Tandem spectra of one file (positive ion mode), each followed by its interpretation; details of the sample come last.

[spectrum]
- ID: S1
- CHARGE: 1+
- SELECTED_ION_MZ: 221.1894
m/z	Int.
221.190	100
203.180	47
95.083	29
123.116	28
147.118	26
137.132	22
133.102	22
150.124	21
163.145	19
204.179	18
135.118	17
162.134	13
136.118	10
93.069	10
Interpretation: Ion formula C15H25O+; adduct and structure open. Observed at 7.4 min.
Peak formulas, by exact mass: 221.190 C15H25O+ precursor; 203.180 C15H23+; 147.118 C11H15+; 137.132 C10H17+; 135.118 C10H15+; 133.102 C10H13+; 123.116 C9H15+; 93.069 C7H9+

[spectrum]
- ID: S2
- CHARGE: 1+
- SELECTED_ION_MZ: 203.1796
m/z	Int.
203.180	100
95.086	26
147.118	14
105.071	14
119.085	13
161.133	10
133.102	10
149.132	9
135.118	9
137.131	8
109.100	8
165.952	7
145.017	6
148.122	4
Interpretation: Ion formula C15H23+; adduct and structure open. Observed at 7.4 min.
Peak formulas, by exact mass: 203.180 C15H23+ precursor; 161.133 C12H17+; 149.132 C11H17+; 147.118 C11H15+; 135.118 C10H15+; 133.102 C10H13+; 119.085 C9H11+; 109.100 C8H13+; 105.071 C8H9+; 95.086 C7H11+

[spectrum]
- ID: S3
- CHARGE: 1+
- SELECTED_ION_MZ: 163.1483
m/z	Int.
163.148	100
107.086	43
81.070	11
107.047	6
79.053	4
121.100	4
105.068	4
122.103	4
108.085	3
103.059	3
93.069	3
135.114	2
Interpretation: Ion formula C12H19+; adduct and structure open. Observed at 7.5 min.
Peak formulas, by exact mass: 163.148 C12H19+ precursor; 121.100 C9H13+; 107.086 C8H11+; 93.069 C7H9+; 81.070 C6H9+; 79.053 C6H7+

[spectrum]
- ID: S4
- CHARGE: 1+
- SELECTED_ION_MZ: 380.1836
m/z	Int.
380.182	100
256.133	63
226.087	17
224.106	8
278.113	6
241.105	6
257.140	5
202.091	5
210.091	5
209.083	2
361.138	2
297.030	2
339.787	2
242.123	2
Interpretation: Ion C21H27NNaO4+, likely [M+Na]+ of C21H27NO4; structure open. Likely class: Quinolines and derivatives. Observed at 7.5 min.
Peak formulas, by exact mass: 380.182 C21H27NNaO4+ precursor; 278.113 C16H17NNaO2+; 256.133 C16H18NO2+; 226.087 C14H12NO2+

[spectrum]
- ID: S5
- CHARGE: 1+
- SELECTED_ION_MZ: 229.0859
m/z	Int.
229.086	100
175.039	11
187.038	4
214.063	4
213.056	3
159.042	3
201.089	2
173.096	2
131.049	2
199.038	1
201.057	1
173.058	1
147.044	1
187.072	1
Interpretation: Ion C14H13O3+, likely [M+H]+ of C14H12O3; structure open. Observed at 7.6 min.
Possible structures for C14H12O3 [M+H]+ (probability): Seselin, CC1(C)C=Cc2c(ccc3ccc(=O)oc23)O1: 19%; Xanthyletin, CC1(C)C=Cc2cc3ccc(=O)oc3cc2O1: 11%; not listed: 70%
Peak formulas, by exact mass: 229.086 C14H13O3+ precursor; 213.056 C13H9O3+; 201.089 C13H13O2+; 199.038 C12H7O3+; 187.038 C11H7O3+; 175.039 C10H7O3+; 173.096 C12H13O+; 147.044 C9H7O2+; 131.049 C9H7O+

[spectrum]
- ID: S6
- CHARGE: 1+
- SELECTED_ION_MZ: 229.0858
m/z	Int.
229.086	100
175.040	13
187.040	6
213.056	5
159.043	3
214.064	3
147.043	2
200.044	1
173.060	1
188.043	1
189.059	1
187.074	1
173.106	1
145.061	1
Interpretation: Ion formula C14H13O3+; adduct and structure open. Observed at 7.6 min.
Peak formulas, by exact mass: 229.086 C14H13O3+ precursor; 213.056 C13H9O3+; 187.074 C12H11O2+; 187.040 C11H7O3+; 175.040 C10H7O3+; 173.060 C11H9O2+; 159.043 C10H7O2+; 147.043 C9H7O2+

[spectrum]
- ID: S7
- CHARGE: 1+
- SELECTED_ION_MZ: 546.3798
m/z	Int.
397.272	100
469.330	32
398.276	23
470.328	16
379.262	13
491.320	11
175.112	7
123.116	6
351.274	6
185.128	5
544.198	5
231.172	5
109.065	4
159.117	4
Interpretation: Ion C32H52NO6+, likely [M+NH4]+ of C32H48O6; structure open. Observed at 7.6 min.
Peak formulas, by exact mass: 470.328 C29H44NO4+; 469.330 C30H45O4+; 397.272 C26H37O3+; 351.274 C18H39O6+; 231.172 C16H23O+; 175.112 C12H15O+; 159.117 C12H15+; 123.116 C9H15+; 109.065 C7H9O+

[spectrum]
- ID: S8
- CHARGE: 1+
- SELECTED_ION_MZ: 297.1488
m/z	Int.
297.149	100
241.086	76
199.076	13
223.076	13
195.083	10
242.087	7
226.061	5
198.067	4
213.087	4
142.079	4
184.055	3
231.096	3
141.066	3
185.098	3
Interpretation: Ion formula C19H21O3+; adduct and structure open. Observed at 7.9 min.
Possible structures for C19H20O3 [M+H]+ (probability): CC(C)=CCc1c2c(cc3ccc(=O)oc13)C=CC(C)(C)O2: 34%; CC(C)=CCc1cc2cc3c(cc2oc1=O)OC(C)(C)C=C3: 10%; not listed: 56%
Peak formulas, by exact mass: 297.149 C19H21O3+ precursor; 241.086 C15H13O3+; 223.076 C15H11O2+; 199.076 C13H11O2+

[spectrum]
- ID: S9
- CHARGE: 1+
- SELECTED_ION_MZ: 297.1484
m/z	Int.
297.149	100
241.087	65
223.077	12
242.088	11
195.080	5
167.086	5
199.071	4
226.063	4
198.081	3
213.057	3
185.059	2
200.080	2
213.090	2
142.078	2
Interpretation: Ion formula C19H21O3+; adduct and structure open. Observed at 7.9 min.
Possible structures for C19H20O3 [M+H]+ (probability): CC(C)=CCc1c2c(cc3ccc(=O)oc13)C=CC(C)(C)O2: 34%; CC(C)=CCc1cc2cc3c(cc2oc1=O)OC(C)(C)C=C3: 10%; not listed: 56%
Peak formulas, by exact mass: 297.149 C19H21O3+ precursor; 241.087 C15H13O3+; 223.077 C15H11O2+; 195.080 C14H11O+; 167.086 C13H11+

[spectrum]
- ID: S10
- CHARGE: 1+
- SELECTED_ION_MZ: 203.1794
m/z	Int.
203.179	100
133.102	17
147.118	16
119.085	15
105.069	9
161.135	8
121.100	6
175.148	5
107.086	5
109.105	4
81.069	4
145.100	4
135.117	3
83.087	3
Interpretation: Ion formula C15H23+; adduct and structure open. Observed at 8.0 min.
Peak formulas, by exact mass: 203.179 C15H23+ precursor; 175.148 C13H19+; 147.118 C11H15+; 135.117 C10H15+; 133.102 C10H13+; 121.100 C9H13+; 119.085 C9H11+; 107.086 C8H11+; 105.069 C8H9+; 83.087 C6H11+; 81.069 C6H9+

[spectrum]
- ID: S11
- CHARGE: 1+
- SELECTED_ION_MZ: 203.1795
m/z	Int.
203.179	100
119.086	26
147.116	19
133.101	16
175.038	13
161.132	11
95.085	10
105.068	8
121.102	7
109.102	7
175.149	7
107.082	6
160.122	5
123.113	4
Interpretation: Ion formula C15H23+; adduct and structure open. Observed at 8.0 min.
Peak formulas, by exact mass: 203.179 C15H23+ precursor; 175.149 C13H19+; 161.132 C12H17+; 147.116 C11H15+; 133.101 C10H13+; 121.102 C9H13+; 119.086 C9H11+; 109.102 C8H13+; 95.085 C7H11+

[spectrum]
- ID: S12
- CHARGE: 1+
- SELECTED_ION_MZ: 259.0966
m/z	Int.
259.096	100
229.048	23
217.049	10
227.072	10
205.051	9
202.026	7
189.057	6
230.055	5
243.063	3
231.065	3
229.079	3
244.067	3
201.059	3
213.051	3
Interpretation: Ion C15H15O4+, likely [M+H]+ of C15H14O4; structure open. Observed at 8.1 min.
Possible structures for C15H14O4 [M+H]+ (probability): Xanthoxyletin, COc1c2c(cc3oc(=O)ccc13)OC(C)(C)C=C2: 24%; 5-Methoxyseselin, COc1cc2c(c3oc(=O)ccc13)C=CC(C)(C)O2: 7%; not listed: 69%
Peak formulas, by exact mass: 259.096 C15H15O4+ precursor; 231.065 C13H11O4+; 229.048 C13H9O4+; 227.072 C14H11O3+; 217.049 C12H9O4+; 205.051 C11H9O4+

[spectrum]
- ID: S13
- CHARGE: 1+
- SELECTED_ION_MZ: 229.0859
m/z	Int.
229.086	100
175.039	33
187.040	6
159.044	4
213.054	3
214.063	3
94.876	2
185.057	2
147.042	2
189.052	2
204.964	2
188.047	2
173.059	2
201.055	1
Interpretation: Ion formula C14H13O3+; adduct and structure open. Likely class: Coumarins and derivatives. Observed at 8.2 min.
Peak formulas, by exact mass: 229.086 C14H13O3+ precursor; 213.054 C13H9O3+; 201.055 C12H9O3+; 187.040 C11H7O3+; 175.039 C10H7O3+; 173.059 C11H9O2+; 159.044 C10H7O2+

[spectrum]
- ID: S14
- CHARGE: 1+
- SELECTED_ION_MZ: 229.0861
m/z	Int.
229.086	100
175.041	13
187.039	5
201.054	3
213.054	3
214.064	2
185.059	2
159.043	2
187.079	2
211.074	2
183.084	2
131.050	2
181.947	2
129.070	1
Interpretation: Ion formula C14H13O3+; adduct and structure open. Observed at 8.2 min.
Peak formulas, by exact mass: 229.086 C14H13O3+ precursor; 213.054 C13H9O3+; 211.074 C14H11O2+; 201.054 C12H9O3+; 187.039 C11H7O3+; 185.059 C12H9O2+; 175.041 C10H7O3+; 131.050 C9H7O+; 129.070 C10H9+

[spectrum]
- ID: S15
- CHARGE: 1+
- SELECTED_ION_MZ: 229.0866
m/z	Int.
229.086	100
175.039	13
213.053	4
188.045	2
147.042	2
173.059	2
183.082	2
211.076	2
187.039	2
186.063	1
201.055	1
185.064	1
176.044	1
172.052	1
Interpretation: Ion C14H13O3+, likely [M+H]+ of C14H12O3; structure open. Observed at 8.2 min.
Possible structures for C14H12O3 [M+H]+ (probability): Seselin, CC1(C)C=Cc2c(ccc3ccc(=O)oc23)O1: 19%; Xanthyletin, CC1(C)C=Cc2cc3ccc(=O)oc3cc2O1: 11%; not listed: 70%
Peak formulas, by exact mass: 229.086 C14H13O3+ precursor; 211.076 C14H11O2+; 201.055 C12H9O3+; 187.039 C11H7O3+; 183.082 C13H11O+; 175.039 C10H7O3+; 173.059 C11H9O2+

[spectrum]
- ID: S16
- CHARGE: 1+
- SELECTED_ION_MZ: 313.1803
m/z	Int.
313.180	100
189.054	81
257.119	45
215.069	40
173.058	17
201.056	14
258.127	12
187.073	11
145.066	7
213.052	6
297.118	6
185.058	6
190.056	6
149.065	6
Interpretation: Ion C20H25O3+, likely [M+H]+ of C20H24O3; structure open. Observed at 8.5 min.
Peak formulas, by exact mass: 313.180 C20H25O3+ precursor; 257.119 C16H17O3+; 215.069 C13H11O3+; 201.056 C12H9O3+; 189.054 C11H9O3+; 185.058 C12H9O2+; 145.066 C10H9O+

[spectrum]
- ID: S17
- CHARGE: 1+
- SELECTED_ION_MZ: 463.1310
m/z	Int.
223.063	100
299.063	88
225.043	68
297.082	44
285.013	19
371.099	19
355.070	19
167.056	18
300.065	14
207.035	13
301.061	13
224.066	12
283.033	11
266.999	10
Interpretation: Ion formula C23H22F3N2O3S+; adduct and structure open. Observed at 9.1 min.

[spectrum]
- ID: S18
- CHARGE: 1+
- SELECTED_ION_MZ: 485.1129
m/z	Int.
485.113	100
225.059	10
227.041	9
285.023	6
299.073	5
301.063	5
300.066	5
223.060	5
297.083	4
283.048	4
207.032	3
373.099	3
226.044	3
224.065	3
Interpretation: Ion formula C23H21F3N2NaO3S+; adduct and structure open. This ion alone may not settle the call. Observed at 9.1 min.
Peak formulas, by exact mass: 485.113 C23H21F3N2NaO3S+ precursor; 207.032 C11H5FN2Na+

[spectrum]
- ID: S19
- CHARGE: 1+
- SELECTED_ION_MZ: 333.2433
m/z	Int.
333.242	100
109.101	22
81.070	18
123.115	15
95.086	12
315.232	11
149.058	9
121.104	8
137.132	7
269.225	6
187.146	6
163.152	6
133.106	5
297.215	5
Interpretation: Ion formula C21H33O3+; adduct and structure open. Observed at 9.1 min.
Peak formulas, by exact mass: 333.242 C21H33O3+ precursor; 315.232 C21H31O2+; 269.225 C20H29+; 137.132 C10H17+; 109.101 C8H13+; 95.086 C7H11+; 81.070 C6H9+

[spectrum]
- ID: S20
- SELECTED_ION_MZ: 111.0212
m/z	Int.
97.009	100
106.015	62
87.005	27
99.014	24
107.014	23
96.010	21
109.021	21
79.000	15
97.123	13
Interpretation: Unassigned. Observed at 9.2 min.

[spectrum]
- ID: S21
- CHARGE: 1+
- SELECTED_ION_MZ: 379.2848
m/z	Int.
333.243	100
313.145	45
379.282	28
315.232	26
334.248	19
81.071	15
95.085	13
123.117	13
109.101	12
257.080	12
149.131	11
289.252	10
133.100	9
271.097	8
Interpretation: Ion formula C23H39O4+; adduct and structure open. Observed at 9.5 min.
Peak formulas, by exact mass: 379.282 C23H39O4+ precursor; 333.243 C21H33O3+; 315.232 C21H31O2+; 289.252 C20H33O+; 133.100 C10H13+; 123.117 C9H15+; 109.101 C8H13+; 95.085 C7H11+; 81.071 C6H9+

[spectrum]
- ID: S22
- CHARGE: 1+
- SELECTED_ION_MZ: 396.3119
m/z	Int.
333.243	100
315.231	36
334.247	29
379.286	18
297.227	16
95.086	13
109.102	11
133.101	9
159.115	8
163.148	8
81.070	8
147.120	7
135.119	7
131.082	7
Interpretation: Ion formula C23H42NO4+; adduct and structure open. Observed at 9.5 min.
Peak formulas, by exact mass: 379.286 C23H39O4+; 333.243 C21H33O3+; 315.231 C21H31O2+; 163.148 C12H19+; 133.101 C10H13+; 109.102 C8H13+; 95.086 C7H11+; 81.070 C6H9+

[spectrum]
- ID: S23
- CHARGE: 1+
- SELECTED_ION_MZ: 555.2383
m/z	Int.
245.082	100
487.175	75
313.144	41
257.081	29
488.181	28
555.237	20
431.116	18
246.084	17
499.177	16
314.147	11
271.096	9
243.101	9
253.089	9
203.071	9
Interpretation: Ion C34H35O7+, likely [M+H]+ of C34H34O7; structure open. Observed at 9.6 min.
Peak formulas, by exact mass: 555.237 C34H35O7+ precursor; 499.177 C30H27O7+; 487.175 C29H27O7+; 431.116 C25H19O7+; 313.144 C19H21O4+; 271.096 C16H15O4+; 257.081 C15H13O4+; 245.082 C14H13O4+; 243.101 C15H15O3+; 203.071 C12H11O3+

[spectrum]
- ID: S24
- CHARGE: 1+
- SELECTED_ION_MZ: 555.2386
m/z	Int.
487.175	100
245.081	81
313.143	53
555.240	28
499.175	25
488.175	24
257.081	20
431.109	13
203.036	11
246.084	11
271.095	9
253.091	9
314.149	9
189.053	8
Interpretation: Ion C34H35O7+, likely [M+H]+ of C34H34O7; structure open. Observed at 9.6 min.
Peak formulas, by exact mass: 555.240 C34H35O7+ precursor; 499.175 C30H27O7+; 487.175 C29H27O7+; 431.109 C25H19O7+; 313.143 C19H21O4+; 271.095 C16H15O4+; 257.081 C15H13O4+; 245.081 C14H13O4+; 189.053 C11H9O3+

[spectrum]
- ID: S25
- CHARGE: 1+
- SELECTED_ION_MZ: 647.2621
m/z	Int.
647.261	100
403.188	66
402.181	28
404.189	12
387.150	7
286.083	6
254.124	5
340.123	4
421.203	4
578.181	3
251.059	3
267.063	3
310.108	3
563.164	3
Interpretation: Ion C38H40NaO8+, likely [M+Na]+ of C38H40O8; structure open. Likely class: Coumarins and derivatives. Observed at 9.6 min.
Possible structures for C38H40O8 [M+Na]+ (probability): C=CC(C)(C)c1cc2c(OC3c4c(ccc5ccc(=O)oc45)OC(C)(C)C3O)c3c(c(C(C)(C)C=C)c2oc1=O)OC(C)(C)C=C3: 29%; not listed: 71%
Peak formulas, by exact mass: 647.261 C38H40NaO8+ precursor; 563.164 C32H28NaO8+; 421.203 C26H29O5+; 267.063 C14H12NaO4+

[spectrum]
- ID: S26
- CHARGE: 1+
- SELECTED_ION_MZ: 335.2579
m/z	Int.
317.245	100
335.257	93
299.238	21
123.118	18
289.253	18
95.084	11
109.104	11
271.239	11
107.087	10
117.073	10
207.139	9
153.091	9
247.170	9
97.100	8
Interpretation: Ion formula C21H35O3+; adduct and structure open. Observed at 9.7 min.
Peak formulas, by exact mass: 335.257 C21H35O3+ precursor; 317.245 C21H33O2+; 299.238 C21H31O+; 289.253 C20H33O+; 247.170 C16H23O2+; 207.139 C13H19O2+; 153.091 C9H13O2+; 123.118 C9H15+; 107.087 C8H11+; 97.100 C7H13+; 95.084 C7H11+

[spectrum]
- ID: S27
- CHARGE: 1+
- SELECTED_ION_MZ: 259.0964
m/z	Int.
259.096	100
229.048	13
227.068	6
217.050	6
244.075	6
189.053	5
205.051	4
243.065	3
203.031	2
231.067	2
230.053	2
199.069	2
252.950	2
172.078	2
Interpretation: Ion formula C15H15O4+; adduct and structure open. Observed at 9.7 min.
Possible structures for C15H14O4 [M+H]+ (probability): Xanthoxyletin, COc1c2c(cc3oc(=O)ccc13)OC(C)(C)C=C2: 11%; Alloxanthoxyletin, COc1cc2oc(=O)ccc2c2c1C=CC(C)(C)O2: 4%; not listed: 85%
Peak formulas, by exact mass: 259.096 C15H15O4+ precursor; 243.065 C14H11O4+; 231.067 C13H11O4+; 229.048 C13H9O4+; 217.050 C12H9O4+; 205.051 C11H9O4+

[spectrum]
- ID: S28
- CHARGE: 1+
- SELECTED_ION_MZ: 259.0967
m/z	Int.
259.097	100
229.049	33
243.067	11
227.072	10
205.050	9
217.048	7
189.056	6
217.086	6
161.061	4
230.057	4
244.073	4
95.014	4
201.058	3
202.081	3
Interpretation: Ion C15H15O4+, likely [M+H]+ of C15H14O4; structure open. Observed at 9.8 min.
Possible structures for C15H14O4 [M+H]+ (probability): Xanthoxyletin, COc1c2c(cc3oc(=O)ccc13)OC(C)(C)C=C2: 24%; 5-Methoxyseselin, COc1cc2c(c3oc(=O)ccc13)C=CC(C)(C)O2: 7%; not listed: 69%
Peak formulas, by exact mass: 259.097 C15H15O4+ precursor; 243.067 C14H11O4+; 229.049 C13H9O4+; 227.072 C14H11O3+; 217.086 C13H13O3+; 217.048 C12H9O4+; 205.050 C11H9O4+; 189.056 C11H9O3+; 161.061 C10H9O2+; 95.014 C5H3O2+

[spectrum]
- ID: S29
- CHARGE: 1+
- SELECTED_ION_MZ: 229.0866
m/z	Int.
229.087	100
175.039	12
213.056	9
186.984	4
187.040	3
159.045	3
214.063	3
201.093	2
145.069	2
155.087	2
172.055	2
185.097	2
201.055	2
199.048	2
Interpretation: Ion formula C14H13O3+; adduct and structure open. Observed at 9.9 min.
Possible structures (probability): 2-prop-1-en-2-yl-2,3-dihydrofuro[2,3-g]chromen-6-one, C=C(C)C1Cc2cc3oc(=O)ccc3cc2O1 as [M+H]+: 9%; Marmesin, CC(C)(O)C1Cc2cc3ccc(=O)oc3cc2O1 as [M+H-H2O]+: 7%; not listed: 84%
Peak formulas, by exact mass: 229.087 C14H13O3+ precursor; 213.056 C13H9O3+; 201.055 C12H9O3+; 187.040 C11H7O3+; 185.097 C13H13O+; 175.039 C10H7O3+; 159.045 C10H7O2+

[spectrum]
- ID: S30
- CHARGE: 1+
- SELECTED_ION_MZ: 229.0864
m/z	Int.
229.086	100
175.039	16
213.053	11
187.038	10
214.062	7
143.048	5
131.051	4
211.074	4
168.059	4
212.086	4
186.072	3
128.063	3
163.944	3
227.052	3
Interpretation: Ion formula C14H13O3+; adduct and structure open. Observed at 9.9 min.
Possible structures for C14H12O3 [M+H]+ (probability): Seselin, CC1(C)C=Cc2c(ccc3ccc(=O)oc23)O1: 23%; 2,2-dimethylpyrano[2,3-b]chromen-5-one, CC1(C)C=Cc2c(oc3ccccc3c2=O)O1: 6%; CC1(C)C=Cc2oc(=O)c3ccccc3c2O1 (in silico): 3%; not listed: 68%
Peak formulas, by exact mass: 229.086 C14H13O3+ precursor; 213.053 C13H9O3+; 211.074 C14H11O2+; 187.038 C11H7O3+; 175.039 C10H7O3+; 143.048 C10H7O+

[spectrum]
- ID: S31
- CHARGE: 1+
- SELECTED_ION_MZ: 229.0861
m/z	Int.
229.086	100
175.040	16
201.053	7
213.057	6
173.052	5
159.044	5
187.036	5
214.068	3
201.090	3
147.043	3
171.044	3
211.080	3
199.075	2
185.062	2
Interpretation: Ion formula C14H13O3+; adduct and structure open. Likely class: Coumarins and derivatives. Observed at 9.9 min.
Possible structures (probability): angenomalin, C=C(C)C1Cc2c(ccc3ccc(=O)oc23)O1 as [M+H]+: 13%; 2-prop-1-en-2-yl-2,3-dihydrofuro[2,3-g]chromen-6-one, C=C(C)C1Cc2cc3oc(=O)ccc3cc2O1 as [M+H]+: 10%; Marmesin, CC(C)(O)C1Cc2cc3ccc(=O)oc3cc2O1 as [M+H-H2O]+: 5%; not listed: 72%
Peak formulas, by exact mass: 229.086 C14H13O3+ precursor; 201.090 C13H13O2+; 201.053 C12H9O3+; 199.075 C13H11O2+; 175.040 C10H7O3+; 171.044 C11H7O2+; 159.044 C10H7O2+

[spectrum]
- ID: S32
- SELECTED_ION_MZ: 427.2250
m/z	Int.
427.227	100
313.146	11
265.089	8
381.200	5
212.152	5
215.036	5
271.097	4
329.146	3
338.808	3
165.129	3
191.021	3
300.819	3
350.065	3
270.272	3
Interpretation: No confident match or formula. Observed at 10.0 min.

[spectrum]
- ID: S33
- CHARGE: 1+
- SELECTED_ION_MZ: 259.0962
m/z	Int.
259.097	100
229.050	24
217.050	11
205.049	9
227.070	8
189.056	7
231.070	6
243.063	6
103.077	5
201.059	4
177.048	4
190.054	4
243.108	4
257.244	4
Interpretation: Ion formula C15H15O4+; adduct and structure open. Observed at 10.1 min.
Peak formulas, by exact mass: 259.097 C15H15O4+ precursor; 229.050 C13H9O4+; 227.070 C14H11O3+; 217.050 C12H9O4+; 205.049 C11H9O4+; 189.056 C11H9O3+

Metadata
Organism: Citrus sinensis
Instrument: maXis 4G
Preparation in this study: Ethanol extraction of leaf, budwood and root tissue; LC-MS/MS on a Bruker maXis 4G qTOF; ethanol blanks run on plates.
Health: Sick
Material: Roots
Setting: orchard grove
Disease rating: 3.5
Strain: Hamlin scion
Genotype: rootstock Swingle
Extract: ethanol
Project: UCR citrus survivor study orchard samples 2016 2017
